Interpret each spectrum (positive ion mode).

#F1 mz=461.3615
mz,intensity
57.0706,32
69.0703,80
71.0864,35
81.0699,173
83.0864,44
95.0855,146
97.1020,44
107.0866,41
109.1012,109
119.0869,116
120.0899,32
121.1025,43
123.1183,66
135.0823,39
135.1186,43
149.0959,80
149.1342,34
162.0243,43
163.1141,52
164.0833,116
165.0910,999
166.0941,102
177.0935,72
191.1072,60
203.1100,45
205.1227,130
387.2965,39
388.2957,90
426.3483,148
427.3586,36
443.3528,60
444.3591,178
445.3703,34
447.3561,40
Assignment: Ion C29H49O4+, likely [M+H]+ of C29H48O4; structure open. Estimated probability 0.91. It comes off at 345 s.
Fragment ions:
69.0703 C5H9+
81.0699 C6H9+
83.0864 C6H11+
95.0855 C7H11+
97.1020 C7H13+
107.0866 C8H11+
109.1012 C8H13+
119.0869 C9H11+
149.0959 C10H13O+
165.0910 C10H13O2+
191.1072 C12H15O2+
205.1227 C13H17O2+
443.3528 C29H47O3+ (loss of H2O)
Structure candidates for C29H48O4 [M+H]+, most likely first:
13'-carboxy-alpha-tocopherol, Cc1c(C)c2c(c(C)c1O)CCC(C)(CCCC(C)CCCC(C)CCCC(C)C(=O)O)O2: 43%
something else: 57%

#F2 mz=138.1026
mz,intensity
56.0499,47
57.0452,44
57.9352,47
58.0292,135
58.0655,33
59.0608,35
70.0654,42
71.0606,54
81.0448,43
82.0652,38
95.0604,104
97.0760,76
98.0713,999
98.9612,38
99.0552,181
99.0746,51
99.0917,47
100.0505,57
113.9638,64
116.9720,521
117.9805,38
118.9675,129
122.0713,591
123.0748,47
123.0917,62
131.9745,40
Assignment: Composition C7H12N3+; not identified further. Estimated probability 0.90. It comes off at 409 s.
Fragment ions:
56.0499 C3H6N+ (loss of C4H6N2)
57.0452 C2H5N2+ (loss of C5H7N)
70.0654 C4H8N+ (loss of C3H4N2)
71.0606 C3H7N2+ (loss of C4H5N)
81.0448 C4H5N2+ (loss of C3H7N)
95.0604 C5H7N2+ (loss of C2H5N)
97.0760 C5H9N2+ (loss of C2H3N)
98.0713 C4H8N3+ (loss of C3H4)
99.0917 C5H11N2+ (loss of C2HN)
122.0713 C6H8N3+ (loss of CH4)

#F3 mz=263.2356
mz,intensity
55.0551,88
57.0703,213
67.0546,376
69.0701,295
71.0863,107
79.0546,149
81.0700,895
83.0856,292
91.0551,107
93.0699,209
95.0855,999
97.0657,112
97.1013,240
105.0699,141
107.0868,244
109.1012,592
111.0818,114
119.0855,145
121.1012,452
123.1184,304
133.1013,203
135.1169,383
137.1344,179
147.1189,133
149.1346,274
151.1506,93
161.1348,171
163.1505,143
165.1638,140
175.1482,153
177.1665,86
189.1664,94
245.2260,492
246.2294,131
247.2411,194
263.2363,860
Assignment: Composition C18H31O+; not identified further. Likely class: Fatty Acyls. Estimated probability 1.00. It comes off at 344 s.
Fragment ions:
55.0551 C4H7+
57.0703 C4H9+
67.0546 C5H7+
69.0701 C5H9+
71.0863 C5H11+
79.0546 C6H7+
81.0700 C6H9+
83.0856 C6H11+
91.0551 C7H7+
93.0699 C7H9+
95.0855 C7H11+
97.0657 C6H9O+
97.1013 C7H13+
105.0699 C8H9+
107.0868 C8H11+
109.1012 C8H13+
111.0818 C7H11O+
119.0855 C9H11+
133.1013 C10H13+
135.1169 C10H15+
165.1638 C12H21+ (loss of C6H10O)
175.1482 C13H19+ (loss of C5H12O)
245.2260 C18H29+ (loss of H2O)
263.2363 C18H31O+ (precursor)

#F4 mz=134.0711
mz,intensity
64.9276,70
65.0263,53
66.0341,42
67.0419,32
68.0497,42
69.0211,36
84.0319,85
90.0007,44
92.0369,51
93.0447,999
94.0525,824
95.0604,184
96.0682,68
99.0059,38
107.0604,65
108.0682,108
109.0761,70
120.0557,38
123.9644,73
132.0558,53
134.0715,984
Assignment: Composition C7H8N3+; not identified further. Estimated probability 1.00. It comes off at 365 s.
Fragment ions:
66.0341 C4H4N+ (loss of C3H4N2)
68.0497 C4H6N+ (loss of C3H2N2)
93.0447 C5H5N2+ (loss of C2H3N)
95.0604 C5H7N2+ (loss of C2HN)
107.0604 C6H7N2+ (loss of HCN)
134.0715 C7H8N3+ (precursor)

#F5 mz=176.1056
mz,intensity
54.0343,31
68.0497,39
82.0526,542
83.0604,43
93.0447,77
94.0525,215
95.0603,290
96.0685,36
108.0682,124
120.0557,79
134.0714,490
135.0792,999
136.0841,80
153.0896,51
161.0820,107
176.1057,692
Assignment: Composition C9H15NNaO+; not identified further. Another ion of the same compound would help confirm this. Estimated probability 0.91. It comes off at 429 s.

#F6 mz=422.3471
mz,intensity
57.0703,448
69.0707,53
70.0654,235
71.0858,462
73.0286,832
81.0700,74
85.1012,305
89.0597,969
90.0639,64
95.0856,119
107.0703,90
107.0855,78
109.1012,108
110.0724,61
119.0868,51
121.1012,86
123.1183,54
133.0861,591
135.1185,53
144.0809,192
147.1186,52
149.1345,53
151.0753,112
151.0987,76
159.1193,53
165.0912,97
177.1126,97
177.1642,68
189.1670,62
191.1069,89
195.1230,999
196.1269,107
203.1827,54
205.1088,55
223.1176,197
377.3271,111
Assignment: Composition C22H48NO6+; not identified further. Estimated probability 0.96. It comes off at 346 s.
Fragment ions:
57.0703 C4H9+
69.0707 C5H9+
71.0858 C5H11+
73.0286 C3H5O2+
81.0700 C6H9+
85.1012 C6H13+
95.0856 C7H11+
107.0703 C4H11O3+
107.0855 C8H11+
109.1012 C8H13+
119.0868 C9H11+
123.1183 C9H15+
151.0753 C9H11O2+
165.0912 C10H13O2+
177.1642 C13H21+
191.1069 C12H15O2+
195.1230 C8H19O5+
205.1088 C9H17O5+
223.1176 C9H19O6+
377.3271 C21H45O5+ (loss of CH3NO)

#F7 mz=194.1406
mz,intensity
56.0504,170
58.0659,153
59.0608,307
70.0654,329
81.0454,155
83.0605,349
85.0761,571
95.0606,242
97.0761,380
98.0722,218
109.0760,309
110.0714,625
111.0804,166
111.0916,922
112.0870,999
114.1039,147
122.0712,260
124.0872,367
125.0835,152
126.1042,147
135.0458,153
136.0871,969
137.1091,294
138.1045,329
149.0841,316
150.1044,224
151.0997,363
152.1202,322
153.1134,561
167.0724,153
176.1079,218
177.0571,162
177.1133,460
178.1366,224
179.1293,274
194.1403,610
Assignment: Composition C9H16N5+; not identified further. Estimated probability 0.99. It comes off at 403 s.
Fragment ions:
56.0504 C3H6N+
58.0659 C3H8N+
59.0608 C2H7N2+
70.0654 C4H8N+
81.0454 C4H5N2+
83.0605 C4H7N2+
85.0761 C4H9N2+
95.0606 C5H7N2+ (loss of C4H9N3)
97.0761 C5H9N2+ (loss of C4H7N3)
98.0722 C4H8N3+ (loss of C5H8N2)
109.0760 C6H9N2+ (loss of C3H7N3)
110.0714 C5H8N3+ (loss of C4H8N2)
111.0916 C6H11N2+ (loss of C3H5N3)
112.0870 C5H10N3+ (loss of C4H6N2)
114.1039 C5H12N3+ (loss of C4H4N2)
122.0712 C6H8N3+ (loss of C3H8N2)
124.0872 C6H10N3+ (loss of C3H6N2)
125.0835 C5H9N4+ (loss of C4H7N)
136.0871 C7H10N3+ (loss of C2H6N2)
153.1134 C7H13N4+ (loss of C2H3N)
194.1403 C9H16N5+ (precursor)

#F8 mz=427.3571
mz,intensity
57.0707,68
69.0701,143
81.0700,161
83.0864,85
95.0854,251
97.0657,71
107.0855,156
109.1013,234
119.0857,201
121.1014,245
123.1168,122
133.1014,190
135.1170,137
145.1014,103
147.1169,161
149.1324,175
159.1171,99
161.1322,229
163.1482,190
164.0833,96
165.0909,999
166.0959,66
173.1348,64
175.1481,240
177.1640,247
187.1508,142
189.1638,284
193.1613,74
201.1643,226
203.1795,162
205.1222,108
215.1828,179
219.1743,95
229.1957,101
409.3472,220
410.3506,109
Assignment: Ion formula probably C29H47O2+. Estimated probability 0.84. It comes off at 360 s.
Fragment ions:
57.0707 C4H9+
69.0701 C5H9+
81.0700 C6H9+
83.0864 C6H11+
95.0854 C7H11+
97.0657 C6H9O+
107.0855 C8H11+
109.1013 C8H13+
119.0857 C9H11+
123.1168 C9H15+
133.1014 C10H13+
135.1170 C10H15+
145.1014 C11H13+
147.1169 C11H15+
149.1324 C11H17+
159.1171 C12H15+
161.1322 C12H17+
163.1482 C12H19+
165.0909 C10H13O2+
175.1481 C13H19+
177.1640 C13H21+
189.1638 C14H21+
201.1643 C15H21+
203.1795 C15H23+
205.1222 C13H17O2+
219.1743 C15H23O+
229.1957 C17H25+
409.3472 C29H45O+ (loss of H2O)
Structure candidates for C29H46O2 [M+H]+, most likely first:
CC(C)=CCCC(C)=CCCC(C)CCCC1(C)CCc2c(C)c(O)c(C)c(C)c2O1: 42%
CC(C)=CCCC(C)=CCCC(C)=CCCC(C)CCc1c(C)c(O)c(C)c(C)c1O: 4%
CC(=O)C1CCC2(C)C1CCC1(C)C2CCC2C3(C)CCC(=O)C(C)(C)C3CCC21C: 4%
something else: 50%

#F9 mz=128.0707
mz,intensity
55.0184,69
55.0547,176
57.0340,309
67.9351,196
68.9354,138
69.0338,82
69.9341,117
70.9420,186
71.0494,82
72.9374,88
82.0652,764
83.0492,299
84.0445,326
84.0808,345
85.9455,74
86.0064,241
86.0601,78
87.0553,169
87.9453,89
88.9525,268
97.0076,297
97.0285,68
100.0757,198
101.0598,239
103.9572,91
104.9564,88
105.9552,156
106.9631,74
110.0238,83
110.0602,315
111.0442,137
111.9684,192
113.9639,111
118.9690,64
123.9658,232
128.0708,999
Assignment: Composition C6H10NO2+; not identified further. Estimated probability 0.95. It comes off at 493 s.
Fragment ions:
55.0184 C3H3O+ (loss of C3H7NO)
55.0547 C4H7+ (loss of C2H3NO2)
57.0340 C3H5O+ (loss of C3H5NO)
69.0338 C4H5O+ (loss of C2H5NO)
71.0494 C4H7O+ (loss of C2H3NO)
82.0652 C5H8N+ (loss of CH2O2)
83.0492 C5H7O+ (loss of CH3NO)
84.0445 C4H6NO+ (loss of C2H4O)
84.0808 C5H10N+ (loss of CO2)
86.0601 C4H8NO+ (loss of C2H2O)
97.0285 C5H5O2+ (loss of CH5N)
100.0757 C5H10NO+ (loss of CO)
101.0598 C5H9O2+ (loss of HCN)
110.0602 C6H8NO+ (loss of H2O)
111.0442 C6H7O2+ (loss of NH3)
128.0708 C6H10NO2+ (precursor)

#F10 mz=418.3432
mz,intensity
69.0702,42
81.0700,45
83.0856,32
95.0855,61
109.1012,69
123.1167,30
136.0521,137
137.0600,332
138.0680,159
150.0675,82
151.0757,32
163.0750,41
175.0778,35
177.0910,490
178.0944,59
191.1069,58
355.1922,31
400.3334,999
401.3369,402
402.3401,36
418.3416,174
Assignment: Formula only (level 4): C25H43N3O2, [M+H]+. It comes off at 350 s.
Fragment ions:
69.0702 C5H9+
81.0700 C6H9+
95.0855 C7H11+
109.1012 C8H13+
137.0600 C8H9O2+
163.0750 C10H11O2+
177.0910 C11H13O2+
191.1069 C12H15O2+
400.3334 C25H42N3O+ (loss of H2O)
418.3416 C25H44N3O2+ (precursor)

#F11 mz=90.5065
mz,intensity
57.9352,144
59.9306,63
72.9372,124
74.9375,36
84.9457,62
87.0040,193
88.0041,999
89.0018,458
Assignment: Unknown. It comes off at 466 s.

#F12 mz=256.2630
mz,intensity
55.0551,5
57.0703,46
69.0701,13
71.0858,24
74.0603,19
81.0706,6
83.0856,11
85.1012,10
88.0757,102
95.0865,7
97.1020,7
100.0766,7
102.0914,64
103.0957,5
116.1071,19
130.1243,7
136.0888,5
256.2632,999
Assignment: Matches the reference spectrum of Palmitamide. Formula C16H33NO, ion [M+H]+, structure CCCCCCCCCCCCCCCC(N)=O. Lipid shorthand: FA 16:0 amide. Chain isomers are possible. Compound class: Lipids and lipid-like molecules > Fatty Acyls. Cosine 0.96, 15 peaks. It comes off at 343 s.
Fragment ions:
55.0551 C4H7+
57.0703 C4H9+
69.0701 C5H9+
71.0858 C5H11+
74.0603 C3H8NO+
81.0706 C6H9+
83.0856 C6H11+
85.1012 C6H13+
88.0757 C4H10NO+
95.0865 C7H11+
97.1020 C7H13+
100.0766 C5H10NO+
102.0914 C5H12NO+
116.1071 C6H14NO+
256.2632 C16H34NO+ (precursor)

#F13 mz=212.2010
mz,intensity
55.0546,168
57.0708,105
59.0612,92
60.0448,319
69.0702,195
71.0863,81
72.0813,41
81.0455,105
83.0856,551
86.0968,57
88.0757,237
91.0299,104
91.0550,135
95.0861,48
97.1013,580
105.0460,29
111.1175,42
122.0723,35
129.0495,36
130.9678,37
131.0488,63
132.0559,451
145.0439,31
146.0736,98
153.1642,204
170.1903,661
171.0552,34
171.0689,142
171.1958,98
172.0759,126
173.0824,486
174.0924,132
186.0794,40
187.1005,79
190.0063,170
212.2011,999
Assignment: Composition C13H26NO+; not identified further. Estimated probability 0.99. It comes off at 463 s.
Fragment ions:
55.0546 C4H7+
57.0708 C4H9+
60.0448 C2H6NO+
69.0702 C5H9+
71.0863 C5H11+
72.0813 C4H10N+
83.0856 C6H11+
86.0968 C5H12N+
88.0757 C4H10NO+
91.0550 C7H7+
95.0861 C7H11+
97.1013 C7H13+
111.1175 C8H15+
153.1642 C11H21+ (loss of C2H5NO)
170.1903 C11H24N+ (loss of C2H2O)
212.2011 C13H26NO+ (precursor)

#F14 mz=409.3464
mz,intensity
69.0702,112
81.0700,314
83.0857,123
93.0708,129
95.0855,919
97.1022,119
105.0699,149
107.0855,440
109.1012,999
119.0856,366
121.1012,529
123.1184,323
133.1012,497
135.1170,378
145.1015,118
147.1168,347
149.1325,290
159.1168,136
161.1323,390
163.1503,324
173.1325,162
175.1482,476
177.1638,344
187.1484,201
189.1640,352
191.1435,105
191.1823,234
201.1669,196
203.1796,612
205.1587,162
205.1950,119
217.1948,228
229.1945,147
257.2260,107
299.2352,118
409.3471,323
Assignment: Level 3: related to the [M+H-H2O]+ ion of Beta-Boswellic acid, CC1CCC2(C)CCC3(C)C(=CCC4C5(C)CCC(O)C(C)(C(=O)O)C5CCC43C)C2C1C, with -CH2O (-30.0106 Da). (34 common, 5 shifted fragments) Ion formula C29H45O+. It comes off at 355 s.
Fragment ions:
69.0702 C5H9+
81.0700 C6H9+
83.0857 C6H11+
93.0708 C7H9+
95.0855 C7H11+
105.0699 C8H9+
107.0855 C8H11+
109.1012 C8H13+
119.0856 C9H11+
133.1012 C10H13+
135.1170 C10H15+
145.1015 C11H13+
147.1168 C11H15+
149.1325 C11H17+
159.1168 C12H15+
161.1323 C12H17+
173.1325 C13H17+
175.1482 C13H19+
177.1638 C13H21+
187.1484 C14H19+
189.1640 C14H21+
191.1435 C13H19O+
203.1796 C15H23+
205.1587 C14H21O+
205.1950 C15H25+
217.1948 C16H25+
299.2352 C21H31O+
409.3471 C29H45O+ (precursor)

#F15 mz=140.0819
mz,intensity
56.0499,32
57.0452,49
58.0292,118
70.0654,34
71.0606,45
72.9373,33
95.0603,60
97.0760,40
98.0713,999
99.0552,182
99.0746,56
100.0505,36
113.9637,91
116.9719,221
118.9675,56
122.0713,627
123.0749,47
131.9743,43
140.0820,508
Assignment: Ion C6H10N3O+, likely [M+H]+ of C6H9N3O; structure open. Estimated probability 0.85. It comes off at 357 s.
Fragment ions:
57.0452 C2H5N2+ (loss of C4H5NO)
58.0292 C2H4NO+ (loss of C4H6N2)
71.0606 C3H7N2+ (loss of C3H3NO)
95.0603 C5H7N2+ (loss of CH3NO)
98.0713 C4H8N3+ (loss of C2H2O)
99.0552 C4H7N2O+ (loss of C2H3N)
122.0713 C6H8N3+ (loss of H2O)
140.0820 C6H10N3O+ (precursor)

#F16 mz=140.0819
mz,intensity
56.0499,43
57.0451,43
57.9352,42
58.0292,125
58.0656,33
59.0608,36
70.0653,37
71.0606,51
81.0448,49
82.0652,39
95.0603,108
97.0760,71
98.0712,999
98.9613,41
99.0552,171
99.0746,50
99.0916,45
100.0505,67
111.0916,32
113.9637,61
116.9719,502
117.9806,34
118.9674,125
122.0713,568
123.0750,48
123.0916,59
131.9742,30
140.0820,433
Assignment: Ion C6H10N3O+, likely [M+H]+ of C6H9N3O; structure open. Likely class: Organonitrogen compounds. Estimated probability 0.96. It comes off at 419 s.
Fragment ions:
56.0499 C3H6N+ (loss of C3H4N2O)
57.0451 C2H5N2+ (loss of C4H5NO)
58.0292 C2H4NO+ (loss of C4H6N2)
71.0606 C3H7N2+ (loss of C3H3NO)
81.0448 C4H5N2+ (loss of C2H5NO)
95.0603 C5H7N2+ (loss of CH3NO)
97.0760 C5H9N2+ (loss of HNCO)
98.0712 C4H8N3+ (loss of C2H2O)
99.0552 C4H7N2O+ (loss of C2H3N)
100.0505 C3H6N3O+ (loss of C3H4)
122.0713 C6H8N3+ (loss of H2O)
140.0820 C6H10N3O+ (precursor)
Structure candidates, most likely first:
N-(1-methylpyrazol-4-yl)acetamide, CC(=O)Nc1cnn(C)c1 as [M+H]+: 7%
N-(3-methyl-1H-imidazol-3-ium-5-yl)acetamide, CC(=O)Nc1c[n+](C)c[nH]1 as [M+H]+: 4%
something else: 89%

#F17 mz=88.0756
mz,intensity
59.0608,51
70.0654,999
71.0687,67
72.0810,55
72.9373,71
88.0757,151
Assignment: Ion C4H10NO+, likely [M+H]+ of C4H9NO; structure open. Estimated probability 0.99. It comes off at 354 s.
Fragment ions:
70.0654 C4H8N+ (loss of H2O)
88.0757 C4H10NO+ (precursor)
Structure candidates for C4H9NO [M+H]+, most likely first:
4-Aminobutanal, NCCCC=O: 13%
something else: 87%

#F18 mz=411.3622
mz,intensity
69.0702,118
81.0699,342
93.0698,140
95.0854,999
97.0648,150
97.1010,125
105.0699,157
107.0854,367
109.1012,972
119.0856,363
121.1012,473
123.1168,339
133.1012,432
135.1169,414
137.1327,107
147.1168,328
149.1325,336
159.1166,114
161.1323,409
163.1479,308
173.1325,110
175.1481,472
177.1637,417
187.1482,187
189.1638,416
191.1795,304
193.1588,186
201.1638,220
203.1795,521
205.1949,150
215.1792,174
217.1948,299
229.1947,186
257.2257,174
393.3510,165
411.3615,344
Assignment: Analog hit: Beta-Boswellic acid | CC1CCC2(C)CCC3(C)C(=CCC4C5(C)CCC(O)C(C)(C(=O)O)C5CCC43C)C2C1C | [M+H-H2O]+ | delta -27.9949 | -CO. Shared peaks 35, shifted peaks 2. Ion formula C29H47O+. The scaffold is a hypothesis. It comes off at 351 s.
Fragment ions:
69.0702 C5H9+
81.0699 C6H9+
93.0698 C7H9+
95.0854 C7H11+
105.0699 C8H9+
107.0854 C8H11+
109.1012 C8H13+
119.0856 C9H11+
123.1168 C9H15+
133.1012 C10H13+
135.1169 C10H15+
137.1327 C10H17+
147.1168 C11H15+
149.1325 C11H17+
159.1166 C12H15+
161.1323 C12H17+
163.1479 C12H19+
173.1325 C13H17+
175.1481 C13H19+
177.1637 C13H21+
187.1482 C14H19+
189.1638 C14H21+
191.1795 C14H23+
193.1588 C13H21O+
201.1638 C15H21+
203.1795 C15H23+
205.1949 C15H25+
215.1792 C16H23+
217.1948 C16H25+
411.3615 C29H47O+ (precursor)

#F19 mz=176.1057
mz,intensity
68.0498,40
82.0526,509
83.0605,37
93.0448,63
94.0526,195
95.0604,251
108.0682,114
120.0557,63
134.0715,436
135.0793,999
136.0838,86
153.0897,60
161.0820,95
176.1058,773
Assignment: No annotation. It comes off at 450 s.

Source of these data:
Species: Mus musculus
Acquired on: Q-Exactive
Study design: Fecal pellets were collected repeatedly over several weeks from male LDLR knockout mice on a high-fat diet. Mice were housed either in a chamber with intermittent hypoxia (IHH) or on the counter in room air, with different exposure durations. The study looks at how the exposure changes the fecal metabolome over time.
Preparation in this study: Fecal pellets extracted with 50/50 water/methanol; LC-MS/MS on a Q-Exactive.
Genotype: LDLR knockout
Dose: 4 weeks
Material: feces
Setting: In chamber
Medium: high-fat diet
Latitude and longitude as deposited: 32.84 N, 117.26 W
Cage: 10
Time: collection 1
Extract: 50/50 water/methanol
Treatment: intermittent hypoxia (IHH)
Study: Mouse Fecal Metabolites
Tags: Mouse, Fecal, Feces
